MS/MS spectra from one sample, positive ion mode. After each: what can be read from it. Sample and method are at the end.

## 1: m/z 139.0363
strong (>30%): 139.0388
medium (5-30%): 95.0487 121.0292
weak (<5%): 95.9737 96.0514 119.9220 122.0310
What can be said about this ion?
The ion is C7H7O3+. Confidence 0.92. tR 255 s.
Fragment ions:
  95.0487: C6H7O+ loss of CO2
  121.0292: C7H5O2+ loss of H2O
  139.0388: C7H7O3+ precursor

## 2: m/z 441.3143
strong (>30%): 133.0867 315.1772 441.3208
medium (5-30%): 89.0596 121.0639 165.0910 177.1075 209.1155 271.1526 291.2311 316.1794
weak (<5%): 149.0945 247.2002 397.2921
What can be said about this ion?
Ion C25H45O6+, likely [M+H]+ of C25H44O6; structure open. Confidence 0.92. tR 392 s.
Possible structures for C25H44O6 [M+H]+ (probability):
  34% CCCCCCC(C)(C)c1ccc(OCCOCCOCCOCCOCCO)cc1
  18% CCCCCCCCCc1ccc(OCCOCCOCCOCCOCCO)cc1
  48% none of these
Fragment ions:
  121.0639: C8H9O+
  165.0910: C10H13O2+
  209.1155: C12H17O3+
  271.1526: C14H23O5+ loss of C11H22O
  291.2311: C19H31O2+ loss of C6H14O4
  315.1772: C16H27O6+ loss of C9H18
  441.3208: C25H45O6+ precursor

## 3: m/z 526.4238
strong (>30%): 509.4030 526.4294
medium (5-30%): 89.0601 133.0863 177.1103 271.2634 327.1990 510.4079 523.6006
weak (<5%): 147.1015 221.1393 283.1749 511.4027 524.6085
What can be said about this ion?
Ion C27H60NO8+, likely [M+NH4]+ of C27H56O8; structure open. Confidence 0.94. tR 421 s.
Possible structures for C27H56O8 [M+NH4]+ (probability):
  16% CC(C)CCCCCCCCCCOCCOCCOCCOCCOCCOCCOCCO
  13% CCCCCCCCCCCCCOCCOCCOCCOCCOCCOCCOCCO
  71% none of these
Fragment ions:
  147.1015: C7H15O3+
  271.2634: C17H35O2+
  283.1749: C12H27O7+
  327.1990: C14H31O8+ loss of C13H29N
  509.4030: C27H57O8+ loss of NH3
  526.4294: C27H60NO8+ precursor

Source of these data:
Source: Homo sapiens
Mass spectrometer: maXis
Preparation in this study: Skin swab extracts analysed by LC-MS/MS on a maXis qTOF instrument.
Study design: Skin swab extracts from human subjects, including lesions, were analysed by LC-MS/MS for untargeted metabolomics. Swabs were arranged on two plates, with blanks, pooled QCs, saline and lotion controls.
Run details: material: skin swab extract
Study: skin swabs
Repository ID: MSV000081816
